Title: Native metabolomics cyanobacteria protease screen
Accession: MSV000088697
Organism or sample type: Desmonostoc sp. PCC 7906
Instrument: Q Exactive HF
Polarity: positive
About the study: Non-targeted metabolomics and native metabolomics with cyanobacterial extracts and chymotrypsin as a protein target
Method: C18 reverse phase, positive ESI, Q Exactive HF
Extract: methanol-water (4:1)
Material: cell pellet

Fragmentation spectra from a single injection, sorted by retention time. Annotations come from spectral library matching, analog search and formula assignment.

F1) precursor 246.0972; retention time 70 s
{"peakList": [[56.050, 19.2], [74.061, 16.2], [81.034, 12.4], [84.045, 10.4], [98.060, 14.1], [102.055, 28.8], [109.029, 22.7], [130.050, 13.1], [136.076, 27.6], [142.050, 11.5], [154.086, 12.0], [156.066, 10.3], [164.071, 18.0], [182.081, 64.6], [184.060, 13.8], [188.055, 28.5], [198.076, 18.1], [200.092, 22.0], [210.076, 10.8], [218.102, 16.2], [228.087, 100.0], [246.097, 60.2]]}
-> Composition C10H16NO6+; not identified further.
Peaks: m/z 56.050 C3H6N+ | m/z 74.061 C3H8NO+ | m/z 81.034 C5H5O+ | m/z 84.045 C4H6NO+ | m/z 98.060 C5H8NO+ | m/z 102.055 C4H8NO2+ | m/z 109.029 C6H5O2+ | m/z 130.050 C5H8NO3+ | m/z 136.076 C8H10NO+ | m/z 142.050 C6H8NO3+ | m/z 154.086 C8H12NO2+ (loss of C2H4O4) | m/z 156.066 C7H10NO3+ (loss of C3H6O3) | m/z 164.071 C9H10NO2+ (loss of CH6O4) | m/z 182.081 C9H12NO3+ (loss of CH2O2 + H2O) | m/z 184.060 C8H10NO4+ (loss of C2H6O2) | m/z 188.055 C7H10NO5+ (loss of C3H6O) | m/z 198.076 C9H12NO4+ (loss of CH4O2) | m/z 200.092 C9H14NO4+ (loss of CH2O2) | m/z 210.076 C10H12NO4+ (loss of 2 H2O) | m/z 228.087 C10H14NO5+ (loss of H2O) | m/z 246.097 C10H16NO6+ precursor

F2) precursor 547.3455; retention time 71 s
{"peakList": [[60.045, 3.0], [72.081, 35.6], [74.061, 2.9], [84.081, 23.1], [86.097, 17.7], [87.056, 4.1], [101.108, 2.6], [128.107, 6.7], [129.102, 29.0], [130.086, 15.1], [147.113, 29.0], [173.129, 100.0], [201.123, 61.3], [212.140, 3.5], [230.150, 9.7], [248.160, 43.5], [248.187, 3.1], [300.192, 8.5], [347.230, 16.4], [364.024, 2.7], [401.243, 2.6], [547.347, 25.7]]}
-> Ion C24H47N6O8+, likely [M+H]+ of C24H46N6O8; structure open. Likely class: Carboxylic acids and derivatives.
Peaks: m/z 72.081 C4H10N+ | m/z 84.081 C5H10N+ | m/z 86.097 C5H12N+ | m/z 87.056 C3H7N2O+ | m/z 128.107 C7H14NO+ | m/z 129.102 C6H13N2O+ | m/z 130.086 C6H12NO2+ | m/z 147.113 C6H15N2O2+ | m/z 173.129 C8H17N2O2+ | m/z 201.123 C9H17N2O3+ | m/z 230.150 C10H20N3O3+ | m/z 300.192 C14H26N3O4+ | m/z 347.230 C15H31N4O5+ | m/z 547.347 C24H47N6O8+ precursor

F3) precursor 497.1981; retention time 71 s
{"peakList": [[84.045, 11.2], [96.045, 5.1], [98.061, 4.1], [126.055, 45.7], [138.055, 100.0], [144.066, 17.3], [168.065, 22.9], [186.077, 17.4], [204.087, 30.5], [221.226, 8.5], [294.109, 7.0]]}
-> [M+H]+ of (NAG)(NAM)-None (C19H32N2O13); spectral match. CC(=O)NC1C(OC2C(CO)OC(O)C(NC(C)=O)C2OC(C)C(=O)O)OC(CO)C(O)C1O. (Organic oxygen compounds > Organooxygen compounds).
Peaks: m/z 84.045 C4H6NO+ | m/z 98.061 C5H8NO+ | m/z 126.055 C6H8NO2+ | m/z 138.055 C7H8NO2+ | m/z 144.066 C6H10NO3+ | m/z 168.065 C8H10NO3+ | m/z 186.077 C8H12NO4+ | m/z 204.087 C8H14NO5+ HexNAc oxonium

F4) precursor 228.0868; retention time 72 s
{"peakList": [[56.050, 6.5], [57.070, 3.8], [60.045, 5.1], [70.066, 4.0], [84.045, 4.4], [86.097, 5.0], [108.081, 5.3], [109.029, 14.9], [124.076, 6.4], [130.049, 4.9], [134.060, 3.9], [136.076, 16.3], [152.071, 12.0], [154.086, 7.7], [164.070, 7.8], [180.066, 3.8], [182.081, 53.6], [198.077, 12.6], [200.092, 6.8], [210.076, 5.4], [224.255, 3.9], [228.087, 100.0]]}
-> Composition C10H14NO5+; not identified further. Likely class: Carboxylic acids and derivatives.
Peaks: m/z 56.050 C3H6N+ | m/z 57.070 C4H9+ | m/z 60.045 C2H6NO+ | m/z 70.066 C4H8N+ | m/z 84.045 C4H6NO+ | m/z 108.081 C7H10N+ | m/z 109.029 C6H5O2+ | m/z 124.076 C7H10NO+ | m/z 130.049 C5H8NO3+ (loss of C5H6O2) | m/z 134.060 C8H8NO+ (loss of C2H6O4) | m/z 136.076 C8H10NO+ (loss of C2H4O4) | m/z 152.071 C8H10NO2+ (loss of C2H4O3) | m/z 154.086 C8H12NO2+ (loss of C2H2O3) | m/z 164.070 C9H10NO2+ (loss of CH2O2 + H2O) | m/z 180.066 C9H10NO3+ (loss of CH4O2) | m/z 182.081 C9H12NO3+ (loss of CH2O2) | m/z 198.077 C9H12NO4+ (loss of CH2O) | m/z 200.092 C9H14NO4+ (loss of CO) | m/z 210.076 C10H12NO4+ (loss of H2O) | m/z 228.087 C10H14NO5+ precursor

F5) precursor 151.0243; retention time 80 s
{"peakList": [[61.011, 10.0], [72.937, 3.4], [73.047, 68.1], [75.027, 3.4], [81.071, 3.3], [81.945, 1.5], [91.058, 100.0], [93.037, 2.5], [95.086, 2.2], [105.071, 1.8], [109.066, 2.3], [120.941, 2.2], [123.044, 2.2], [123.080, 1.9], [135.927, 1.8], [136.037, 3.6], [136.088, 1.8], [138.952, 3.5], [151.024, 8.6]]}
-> Unknown.
